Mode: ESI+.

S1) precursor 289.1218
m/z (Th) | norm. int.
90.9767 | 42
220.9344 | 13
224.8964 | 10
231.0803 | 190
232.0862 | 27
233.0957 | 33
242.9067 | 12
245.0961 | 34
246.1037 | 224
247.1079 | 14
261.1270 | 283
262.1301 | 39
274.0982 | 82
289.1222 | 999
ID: The ion is C20H17O2+. (p = 1.00). RT = 3.2 min.
Fragment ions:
- m/z 289.1222 C20H17O2+ precursor
- m/z 274.0982 C19H14O2+•
- m/z 261.1270 C19H17O+ loss of CO
- m/z 246.1037 C18H14O+•
- m/z 245.0961 C18H13O+ loss of C2H4O
- m/z 233.0957 C17H13O+ loss of C3H4O
- m/z 231.0803 C17H11O+ loss of C3H6O

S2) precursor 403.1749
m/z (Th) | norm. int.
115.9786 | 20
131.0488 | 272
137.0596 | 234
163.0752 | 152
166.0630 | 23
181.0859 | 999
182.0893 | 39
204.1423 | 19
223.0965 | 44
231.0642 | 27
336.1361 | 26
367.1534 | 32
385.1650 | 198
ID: Likely formula C22H26O7 ([M+H]+, ion C22H27O7+). (p = 0.99). RT = 3.2 min.
Possible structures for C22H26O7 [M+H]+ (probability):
- Hernanol, COc1cc(CC2COC(=O)C2Cc2cc(OC)c(OC)c(OC)c2)ccc1O 0.48
- not listed 0.52
Fragment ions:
- m/z 385.1650 C22H25O6+ loss of H2O
- m/z 223.0965 C12H15O4+
- m/z 181.0859 C10H13O3+
- m/z 163.0752 C10H11O2+
- m/z 137.0596 C8H9O2+
- m/z 131.0488 C9H7O+

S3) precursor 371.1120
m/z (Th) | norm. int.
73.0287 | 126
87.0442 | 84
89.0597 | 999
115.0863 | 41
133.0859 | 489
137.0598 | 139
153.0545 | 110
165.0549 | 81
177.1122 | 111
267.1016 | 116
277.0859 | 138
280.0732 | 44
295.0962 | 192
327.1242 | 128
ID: Tentative composition C20H19O7+. Another ion of the same compound would help confirm this. (p = 0.51). RT = 3.3 min.
Fragment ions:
- m/z 327.1242 C19H19O5+ loss of CO2
- m/z 295.0962 C18H15O4+ loss of C2H4O3
- m/z 277.0859 C18H13O3+ loss of C2H6O4
- m/z 267.1016 C17H15O3+
- m/z 165.0549 C9H9O3+
- m/z 153.0545 C8H9O3+
- m/z 137.0598 C8H9O2+
- m/z 89.0597 C4H9O2+
- m/z 87.0442 C4H7O2+
- m/z 73.0287 C3H5O2+

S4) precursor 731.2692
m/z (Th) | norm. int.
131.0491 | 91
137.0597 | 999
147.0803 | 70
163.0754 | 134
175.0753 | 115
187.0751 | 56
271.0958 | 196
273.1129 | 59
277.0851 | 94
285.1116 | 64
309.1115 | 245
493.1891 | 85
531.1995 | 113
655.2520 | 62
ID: Likely formula C40H42O13 ([M+H]+, ion C40H43O13+). (p = 0.94). RT = 3.3 min.
Fragment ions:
- m/z 655.2520 C38H39O10+ loss of C2H4O3
- m/z 531.1995 C31H31O8+
- m/z 493.1891 C21H33O13+
- m/z 309.1115 C19H17O4+
- m/z 285.1116 C17H17O4+
- m/z 277.0851 C18H13O3+
- m/z 273.1129 C16H17O4+
- m/z 271.0958 C16H15O4+
- m/z 187.0751 C12H11O2+
- m/z 175.0753 C11H11O2+
- m/z 163.0754 C10H11O2+
- m/z 147.0803 C10H11O+
- m/z 137.0597 C8H9O2+
- m/z 131.0491 C9H7O+

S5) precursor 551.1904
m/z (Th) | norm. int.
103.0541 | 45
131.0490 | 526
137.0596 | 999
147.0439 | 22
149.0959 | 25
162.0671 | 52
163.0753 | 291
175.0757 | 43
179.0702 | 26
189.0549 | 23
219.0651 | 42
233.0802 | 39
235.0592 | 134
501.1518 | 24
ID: The ion is C30H31O10+. (p = 0.93). RT = 3.3 min.
Fragment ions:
- m/z 235.0592 C12H11O5+
- m/z 219.0651 C12H11O4+
- m/z 175.0757 C11H11O2+
- m/z 163.0753 C10H11O2+
- m/z 137.0596 C8H9O2+
- m/z 131.0490 C9H7O+
- m/z 103.0541 C8H7+

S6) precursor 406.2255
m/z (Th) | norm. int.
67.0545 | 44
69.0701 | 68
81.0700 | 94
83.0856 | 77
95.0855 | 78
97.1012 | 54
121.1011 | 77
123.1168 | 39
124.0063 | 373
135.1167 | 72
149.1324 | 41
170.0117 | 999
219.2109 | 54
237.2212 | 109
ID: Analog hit: FA 16:1 amide of alanine | [M+H]+ | delta +79.9568 | +O3S. Formula C19H35NO6S, [M+H]+. The scaffold is a hypothesis. RT = 3.3 min.
Fragment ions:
- m/z 237.2212 C16H29O+
- m/z 219.2109 C16H27+
- m/z 170.0117 C3H8NO5S+
- m/z 149.1324 C11H17+
- m/z 135.1167 C10H15+
- m/z 123.1168 C9H15+
- m/z 121.1011 C9H13+
- m/z 97.1012 C7H13+
- m/z 95.0855 C7H11+
- m/z 83.0856 C6H11+
- m/z 81.0700 C6H9+

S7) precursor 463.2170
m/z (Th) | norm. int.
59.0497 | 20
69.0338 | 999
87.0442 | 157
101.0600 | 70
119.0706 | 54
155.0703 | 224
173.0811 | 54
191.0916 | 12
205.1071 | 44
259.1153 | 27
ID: The ion is C21H35O11+. (p = 0.99). RT = 3.4 min.
Fragment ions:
- m/z 205.1071 C9H17O5+
- m/z 173.0811 C8H13O4+
- m/z 155.0703 C8H11O3+
- m/z 119.0706 C5H11O3+
- m/z 101.0600 C5H9O2+
- m/z 87.0442 C4H7O2+
- m/z 69.0338 C4H5O+

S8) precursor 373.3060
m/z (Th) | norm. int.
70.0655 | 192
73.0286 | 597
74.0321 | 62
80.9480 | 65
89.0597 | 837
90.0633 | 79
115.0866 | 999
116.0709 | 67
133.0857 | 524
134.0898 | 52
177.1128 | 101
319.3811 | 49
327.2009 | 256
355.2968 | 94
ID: Tentative composition C20H41N2O4+. (p = 0.64). RT = 3.5 min.
Fragment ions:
- m/z 355.2968 C20H39N2O3+ loss of H2O
- m/z 116.0709 C5H10NO2+
- m/z 115.0866 C5H11N2O+
- m/z 73.0286 C3H5O2+
- m/z 70.0655 C4H8N+

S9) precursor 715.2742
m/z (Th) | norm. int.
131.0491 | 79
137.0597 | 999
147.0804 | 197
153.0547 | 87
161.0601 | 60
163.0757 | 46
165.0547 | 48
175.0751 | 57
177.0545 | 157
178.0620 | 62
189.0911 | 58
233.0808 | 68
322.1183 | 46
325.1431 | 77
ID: The ion is C40H43O12+. (p = 0.99). RT = 3.6 min.
Fragment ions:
- m/z 325.1431 C20H21O4+
- m/z 233.0808 C13H13O4+
- m/z 189.0911 C12H13O2+
- m/z 177.0545 C10H9O3+
- m/z 175.0751 C11H11O2+
- m/z 165.0547 C9H9O3+
- m/z 163.0757 C10H11O2+
- m/z 161.0601 C10H9O2+
- m/z 153.0547 C8H9O3+
- m/z 147.0804 C10H11O+
- m/z 137.0597 C8H9O2+
- m/z 131.0491 C9H7O+

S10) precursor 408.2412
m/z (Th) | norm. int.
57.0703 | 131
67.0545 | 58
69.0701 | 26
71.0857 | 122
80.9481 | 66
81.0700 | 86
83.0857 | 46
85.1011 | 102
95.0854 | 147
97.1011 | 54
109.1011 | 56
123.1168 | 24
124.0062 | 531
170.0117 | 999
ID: Likely formula C19H37NO6S ([M+H]+, ion C19H38NO6S+). Class: Carboxylic acids and derivatives. (p = 0.99). RT = 4.4 min.
Possible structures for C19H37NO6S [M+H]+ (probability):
- CCCCCCCCCCCCCCCC(=O)NC(CS(=O)(=O)O)C(=O)O (in silico) 0.21
- not listed 0.79
Fragment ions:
- m/z 170.0117 C3H8NO5S+
- m/z 124.0062 C2H6NO3S+
- m/z 109.1011 C8H13+
- m/z 97.1011 C7H13+
- m/z 95.0854 C7H11+
- m/z 85.1011 C6H13+
- m/z 83.0857 C6H11+
- m/z 81.0700 C6H9+
- m/z 71.0857 C5H11+
- m/z 67.0545 C5H7+
- m/z 57.0703 C4H9+

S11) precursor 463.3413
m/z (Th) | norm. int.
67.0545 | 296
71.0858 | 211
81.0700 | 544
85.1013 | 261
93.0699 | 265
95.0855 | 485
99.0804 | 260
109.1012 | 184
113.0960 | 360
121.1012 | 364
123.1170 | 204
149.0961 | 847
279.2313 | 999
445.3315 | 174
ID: Tentative composition C28H47O5+. (p = 0.84). RT = 5.3 min.
Fragment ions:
- m/z 445.3315 C28H45O4+ loss of H2O
- m/z 279.2313 C18H31O2+
- m/z 149.0961 C10H13O+
- m/z 123.1170 C9H15+
- m/z 121.1012 C9H13+
- m/z 113.0960 C7H13O+
- m/z 109.1012 C8H13+
- m/z 99.0804 C6H11O+
- m/z 95.0855 C7H11+
- m/z 93.0699 C7H9+
- m/z 85.1013 C6H13+
- m/z 81.0700 C6H9+
- m/z 71.0858 C5H11+
- m/z 67.0545 C5H7+

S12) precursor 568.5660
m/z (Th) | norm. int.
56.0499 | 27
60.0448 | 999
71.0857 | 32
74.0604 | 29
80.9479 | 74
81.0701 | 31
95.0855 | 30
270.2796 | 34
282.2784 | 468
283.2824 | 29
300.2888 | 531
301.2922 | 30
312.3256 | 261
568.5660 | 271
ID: The ion is C36H74NO3+. (p = 0.95). RT = 5.4 min.
Possible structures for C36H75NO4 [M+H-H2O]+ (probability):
- CCCCCCCCCCCCCCCCCC(O)NC(CO)C(O)C(O)CCCCCCCCCCCCCC (in silico) 0.17
- not listed 0.83
Fragment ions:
- m/z 568.5660 C36H74NO3+ precursor
- m/z 312.3256 C20H42NO+
- m/z 300.2888 C18H38NO2+
- m/z 282.2784 C18H36NO+
- m/z 60.0448 C2H6NO+

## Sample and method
Source given for the study: environmental samples
Acquired on: Q Exactive
Preparation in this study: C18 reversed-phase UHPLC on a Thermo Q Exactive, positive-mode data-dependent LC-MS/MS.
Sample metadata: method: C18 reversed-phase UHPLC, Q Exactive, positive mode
Data set: EMP 500 Metabolomics
Tags: EMP500, Earth Microbiome Project, Metabolomics
